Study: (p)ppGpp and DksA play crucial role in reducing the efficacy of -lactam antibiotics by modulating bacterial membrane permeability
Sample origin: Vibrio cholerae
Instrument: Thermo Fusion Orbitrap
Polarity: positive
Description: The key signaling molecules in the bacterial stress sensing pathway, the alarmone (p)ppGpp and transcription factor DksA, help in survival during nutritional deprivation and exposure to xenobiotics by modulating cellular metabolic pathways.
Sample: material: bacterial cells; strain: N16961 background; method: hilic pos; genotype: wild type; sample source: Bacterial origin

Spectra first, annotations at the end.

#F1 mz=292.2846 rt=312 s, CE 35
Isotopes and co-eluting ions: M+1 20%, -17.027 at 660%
over 50%: 59.0495 [C3H7O+],71.0859 [C5H11+]
10 to 50%: 57.0702 [C4H9+],85.1016 [C6H13+],117.0915 [C6H13O2+]
up to 10%: 69.0701 [C5H9+],99.1171 [C7H15+],135.1020 [C6H15O3+]
#F2 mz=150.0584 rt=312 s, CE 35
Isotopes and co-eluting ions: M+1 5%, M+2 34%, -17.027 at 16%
over 50%: 56.0498 [C3H6N+ (loss of C2H6O2S)],61.0110 [C2H5S+ (loss of C3H7NO2)]
10 to 50%: 87.0267 [C4H7S+ (loss of CH5NO2)],102.0553 [C4H8NO2+ (loss of CH4S)],104.0532 [C4H10NS+ (loss of CH2O2)],133.0323 [C5H9O2S+ (loss of NH3)]
up to 10%: 74.0240 [C2H4NO2+ (loss of C3H8S)],74.0603 [C3H8NO+ (loss of C2H4OS)],150.0586 [C5H12NO2S+ (precursor)]
#F3 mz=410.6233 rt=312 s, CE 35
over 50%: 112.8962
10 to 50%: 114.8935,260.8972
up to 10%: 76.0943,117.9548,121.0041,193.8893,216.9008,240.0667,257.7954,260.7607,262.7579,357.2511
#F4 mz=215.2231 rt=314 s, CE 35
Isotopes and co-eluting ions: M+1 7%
over 50%: 84.0812 [C5H10N+]
10 to 50%: 70.0655 [C4H8N+],72.0812 [C4H10N+],112.1126 [C7H14N+],116.0709,127.1235 [C7H15N2+ (loss of C4H12N2)],129.1390 [C7H17N2+ (loss of C4H10N2)]
up to 10%: 58.0655 [C3H8N+],98.0966 [C6H12N+],141.1391 [C8H17N2+ (loss of C3H10N2)],215.2233 [C11H27N4+ (precursor)]
#F5 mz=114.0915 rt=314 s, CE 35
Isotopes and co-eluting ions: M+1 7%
over 50%: 114.0918 [C6H12NO+ (precursor)]
10 to 50%: 69.0702 [C5H9+ (loss of CH3NO)],79.0546 [C6H7+ (loss of H2O + NH3)]
up to 10%: 55.0180 [C3H3O+ (loss of C3H9N)],55.0545 [C4H7+ (loss of C2H5NO)],67.0544 [C5H7+ (loss of CH5NO)],68.0497 [C4H6N+ (loss of C2H6O)],70.0654 [C4H8N+ (loss of C2H4O)],71.0494 [C4H7O+ (loss of C2H5N)],71.0858 [C5H11+ (loss of HNCO)],72.0811 [C4H10N+ (loss of C2H2O)],86.0967 [C5H12N+ (loss of CO)],95.0495,96.0813 [C6H10N+ (loss of H2O)],97.0650 [C6H9O+ (loss of NH3)]
#F6 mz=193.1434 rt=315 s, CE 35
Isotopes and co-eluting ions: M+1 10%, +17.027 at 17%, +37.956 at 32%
over 50%: 59.0495 [C3H7O+]
up to 10%: 57.0338 [C3H5O+],95.9302,113.9741,135.1520,160.9490
#F7 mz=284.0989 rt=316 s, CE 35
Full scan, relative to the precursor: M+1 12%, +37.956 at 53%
over 50%: 152.0572 [C5H6N5O+]
up to 10%: 112.8958
#F8 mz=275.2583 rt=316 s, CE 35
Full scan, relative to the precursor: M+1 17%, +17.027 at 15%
over 50%: 59.0495 [C3H7O+],71.0859 [C5H11+],85.1016 [C6H13+]
10 to 50%: 57.0702 [C4H9+]
up to 10%: 69.0701 [C5H9+],117.0912 [C6H13O2+]
#F9 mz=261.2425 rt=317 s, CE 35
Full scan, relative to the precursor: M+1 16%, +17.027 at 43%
over 50%: 59.0495 [C3H7O+]
10 to 50%: 57.0702 [C4H9+],71.0859 [C5H11+],85.1015 [C6H13+],103.0758 [C5H11O2+],112.8961
up to 10%: 94.9299
#F10 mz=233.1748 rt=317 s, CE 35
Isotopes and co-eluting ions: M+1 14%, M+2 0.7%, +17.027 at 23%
over 50%: 57.0338 [C3H5O+]
10 to 50%: 59.0495 [C3H7O+],114.0916
up to 10%: 72.0812,101.8862,112.0762,115.0758 [C6H11O2+],123.0943,146.0339
#F11 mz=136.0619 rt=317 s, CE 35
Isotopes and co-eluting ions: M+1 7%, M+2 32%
over 50%: 136.0623 [C5H6N5+ (precursor)]
10 to 50%: 119.0357 [C5H3N4+ (loss of NH3)]
up to 10%: 91.0546,92.0246 [C4H2N3+ (loss of CH4N2)],109.0108
#F12 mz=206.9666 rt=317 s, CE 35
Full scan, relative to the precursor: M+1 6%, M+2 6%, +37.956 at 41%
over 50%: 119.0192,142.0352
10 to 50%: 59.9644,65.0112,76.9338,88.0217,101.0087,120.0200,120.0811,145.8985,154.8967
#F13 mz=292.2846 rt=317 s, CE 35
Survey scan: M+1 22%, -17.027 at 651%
over 50%: 59.0495 [C3H7O+]
10 to 50%: 57.0702 [C4H9+],71.0859 [C5H11+],85.1016 [C6H13+],117.0914 [C6H13O2+]
up to 10%: 69.0701 [C5H9+],135.1019 [C6H15O3+]
#F14 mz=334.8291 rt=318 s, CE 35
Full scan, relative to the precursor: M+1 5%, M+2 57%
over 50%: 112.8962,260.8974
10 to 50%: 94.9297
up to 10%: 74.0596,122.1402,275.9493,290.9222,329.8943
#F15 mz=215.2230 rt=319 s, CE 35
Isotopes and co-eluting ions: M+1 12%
over 50%: 84.0812 [C5H10N+]
10 to 50%: 70.0655 [C4H8N+],72.0811 [C4H10N+],112.1125 [C7H14N+],127.1236 [C7H15N2+ (loss of C4H12N2)],129.1390 [C7H17N2+ (loss of C4H10N2)]
up to 10%: 58.0653 [C3H8N+],98.0967 [C6H12N+],116.0711,141.1392 [C8H17N2+ (loss of C3H10N2)],215.2238 [C11H27N4+ (precursor)]
#F16 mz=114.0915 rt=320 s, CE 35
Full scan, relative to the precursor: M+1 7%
over 50%: 114.0919 [C6H12NO+ (precursor)]
10 to 50%: 69.0703 [C5H9+ (loss of CH3NO)],79.0547 [C6H7+ (loss of H2O + NH3)]
up to 10%: 55.0181 [C3H3O+ (loss of C3H9N)],55.0546 [C4H7+ (loss of C2H5NO)],67.0544 [C5H7+ (loss of CH5NO)],68.0497 [C4H6N+ (loss of C2H6O)],70.0655 [C4H8N+ (loss of C2H4O)],72.0810 [C4H10N+ (loss of C2H2O)],77.0390,86.0967 [C5H12N+ (loss of CO)],95.0496,96.0812 [C6H10N+ (loss of H2O)],97.0652 [C6H9O+ (loss of NH3)],97.9024
#F17 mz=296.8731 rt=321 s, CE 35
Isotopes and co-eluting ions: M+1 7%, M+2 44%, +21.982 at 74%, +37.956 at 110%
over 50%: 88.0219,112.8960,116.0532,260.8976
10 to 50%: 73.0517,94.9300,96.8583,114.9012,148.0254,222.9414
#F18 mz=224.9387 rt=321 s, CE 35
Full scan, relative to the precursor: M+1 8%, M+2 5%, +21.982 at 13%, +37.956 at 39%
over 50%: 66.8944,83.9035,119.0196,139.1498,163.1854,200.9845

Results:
F1 (292.2846): C16H38NO3+; most likely C16H34O3 as [M+NH4]+. No structure assigned. (p = 0.95)
F2 (150.0584): Putatively Methionine (C5H11NO2S, [M+H]+): CSCCC(N)C(=O)O. (Organic acids and derivatives / Carboxylic acids and derivatives)
F3 (410.6233): No confident match or formula.
F4 (215.2231): C11H27N4+; most likely C11H26N4 as [M+H]+. No structure assigned. Likely class: Organonitrogen compounds.
Chance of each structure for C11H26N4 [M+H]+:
C=NCCCNCCCCNCCCN (23%)
1,4,8,12-tetrazacyclopentadecane, C1CNCCCNCCNCCCNC1 (6%)
1,4,7,11-tetrazacyclopentadecane, C1CCNCCNCCNCCCNC1 (4%)
something else (67%)
F5 (114.0915): The ion is C6H12NO+.
F6 (193.1434): C9H21O4+; most likely C9H20O4 as [M+H]+. No structure assigned. Likely class: Organooxygen compounds. (p = 0.97).
Chance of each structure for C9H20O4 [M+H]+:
2-[2-(2-hydroxypropoxy)propoxy]propan-1-ol, CC(O)COC(C)COC(C)CO (19%)
1-[2-(2-hydroxypropoxy)propoxy]propan-2-ol, CC(O)COCC(C)OCC(C)O (10%)
3-[3-(3-hydroxypropoxy)propoxy]propan-1-ol, OCCCOCCCOCCCO (7%)
something else (64%)
F7 (284.0989): The ion is C10H14N5O5+. (p = 0.93).
Chance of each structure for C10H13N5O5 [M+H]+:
Guanosine, Nc1nc2c(ncn2C2OC(CO)C(O)C2O)c(=O)[nH]1 (36%)
Crotonoside, Nc1nc(O)nc2c1ncn2C1OC(CO)C(O)C1O (4%)
something else (60%)
F8 (275.2583): C16H35O3+; most likely C16H34O3 as [M+H]+. No structure assigned.
Chance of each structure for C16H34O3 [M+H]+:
1-(1-decoxypropan-2-yloxy)propan-2-ol, CCCCCCCCCCOCC(C)OCC(C)O (11%)
CC(C)CCCC(C)CCOCC(C)OCC(C)O (in silico) (8%)
something else (81%)
F9 (261.2425): C15H33O3+; most likely C15H32O3 as [M+H]+. No structure assigned. Likely class: Organooxygen compounds. (p = 0.97).
Chance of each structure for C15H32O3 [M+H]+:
1-[2-(2-methoxyethoxy)ethoxy]decane, CCCCCCCCCCOCCOCCOC (45%)
something else (55%)
F10 (233.1748): The ion is C12H25O4+. (p = 0.99).
Chance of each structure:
C=CCOCC(C)OCC(C)OCC(C)O as [M+H]+ (15%)
Tetrapropylene glycol, CC(O)COC(C)COC(C)COC(C)CO as [M+H-H2O]+ (5%)
something else (80%)
F11 (136.0619): The ion is C5H6N5+. (p = 1.00)
F12 (206.9666): Not annotated.
F13 (292.2846): C16H38NO3+; most likely C16H34O3 as [M+NH4]+. No structure assigned. (p = 0.95)
F14 (334.8291): No annotation.
F15 (215.2230): C11H27N4+; most likely C11H26N4 as [M+H]+. No structure assigned. Likely class: Organonitrogen compounds.
Chance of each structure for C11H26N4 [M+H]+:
C=NCCCNCCCCNCCCN (23%)
1,4,8,12-tetrazacyclopentadecane, C1CNCCCNCCNCCCNC1 (6%)
1,4,7,11-tetrazacyclopentadecane, C1CCNCCNCCNCCCNC1 (4%)
something else (67%)
F16 (114.0915): The ion is C6H12NO+. (p = 1.00)
F17 (296.8731): Not annotated.
F18 (224.9387): No confident match or formula.
